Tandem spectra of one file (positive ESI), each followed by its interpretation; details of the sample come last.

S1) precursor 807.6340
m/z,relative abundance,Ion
146.981,1,
184.074,7,
185.076,1,
602.592,1,
624.565,10,
627.580,2,
748.558,18,C42H80NNaO6P+
799.669,1,
805.106,1,
807.634,100,C45H89N2NaO6P+ precursor
[M+Na]+ of SM 40:2;O2, C45H89N2O6P. It comes off at 442 s.

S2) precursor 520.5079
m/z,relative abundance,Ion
128.062,2,
133.089,5,
184.073,3,
184.088,2,
252.265,8,
264.269,71,C18H34N+
282.280,9,C18H36NO+
502.503,3,
503.308,7,
520.507,100,C34H66NO2+ precursor
Lipid: Cer 18:1;O2/16:0 (C34H67NO3, [M+H-H2O]+). It comes off at 340 s.

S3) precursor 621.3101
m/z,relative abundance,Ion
223.051,5,C4H17O6P2+
271.206,3,C19H27O+
279.114,6,C15H20O3P+
335.177,5,C19H28O3P+
397.059,2,C17H19O7P2+
433.154,2,C19H31O7P2+
453.122,8,C21H27O7P2+
509.185,30,C25H35O7P2+
565.247,18,C29H43O7P2+
621.309,100,C33H51O7P2+ precursor
Ion C33H51O7P2+, likely [M+H]+ of C33H50O7P2; structure open. Class: Benzene and substituted derivatives. It comes off at 291 s.
Structure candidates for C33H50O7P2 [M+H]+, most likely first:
  0.30 CC(C)(C)c1ccc(OP2OCC3(CO2)COP(=O)(Oc2ccc(C(C)(C)C)cc2C(C)(C)C)OC3)c(C(C)(C)C)c1
  0.04 CC(C)(C)c1ccc(OP2(=O)OCC3(CO2)COP(=O)(c2ccc(C(C)(C)C)cc2C(C)(C)C)OC3)c(C(C)(C)C)c1 (in silico)
  0.66 none of these

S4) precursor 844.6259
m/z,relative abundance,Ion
125.000,1,
184.073,24,C5H15NO4P+
785.523,1,
786.596,12,C48H83O6P+•
841.973,1,
844.618,100,C50H87NO7P+ precursor
ether phosphatidylcholine; PC O-42:8; C50H86NO7P; [M+H]+. It comes off at 403 s.

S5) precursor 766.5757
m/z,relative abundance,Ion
86.099,1,
125.001,3,C2H6O4P+
166.063,1,
184.074,52,C5H15NO4P+
339.290,1,
480.344,2,
526.329,5,C28H49NO6P+
625.518,7,
764.142,5,
766.574,100,C44H81NO7P+ precursor
[M+H]+ of PC O-36:5, C44H80NO7P (rule-based lipid annotation). It comes off at 389 s.

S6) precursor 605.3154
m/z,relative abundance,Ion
215.143,3,C15H19O+
223.053,6,C11H12O3P+
271.205,7,C19H27O+
279.115,20,C15H20O3P+
297.124,3,
335.177,13,C19H28O3P+
343.087,3,
493.188,3,
549.252,3,
605.316,100,C33H51O6P2+ precursor
C33H50O6P2, [M+H]+: Bis (2,4-di-tert-butylphenyl) pentaerythritol diphosphite or an isomer (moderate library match). CC(C)(C)c1ccc(OP2OCC3(CO2)COP(Oc2ccc(C(C)(C)C)cc2C(C)(C)C)OC3)c(C(C)(C)C)c1. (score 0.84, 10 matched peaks). It comes off at 433 s.

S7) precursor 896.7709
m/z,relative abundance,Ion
261.221,5,C18H29O+
263.237,6,C18H31O+
337.273,5,C21H37O3+
597.486,48,C39H65O4+
599.501,100,C39H67O4+
601.516,50,
861.730,9,C57H97O5+
879.741,72,C57H99O6+
893.923,5,
896.768,78,C57H102NO6+ precursor
Level 3: TG 54:6 | C57H98O6 | [M+NH4]+. It comes off at 602 s.

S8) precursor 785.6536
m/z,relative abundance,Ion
86.099,1,
125.001,3,C2H6O4P+
184.074,71,C5H15NO4P+
767.641,6,C45H88N2O5P+
783.163,5,
785.652,100,C45H90N2O6P+ precursor
sphingomyelin; SM 40:2;O2; C45H89N2O6P; [M+H]+. It comes off at 440 s.

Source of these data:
Study organism: Homo sapiens/Rattus norvegicus
Study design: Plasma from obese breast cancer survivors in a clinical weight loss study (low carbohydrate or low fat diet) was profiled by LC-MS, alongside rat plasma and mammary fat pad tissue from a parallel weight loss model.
Method: QTOF positive mode
Title: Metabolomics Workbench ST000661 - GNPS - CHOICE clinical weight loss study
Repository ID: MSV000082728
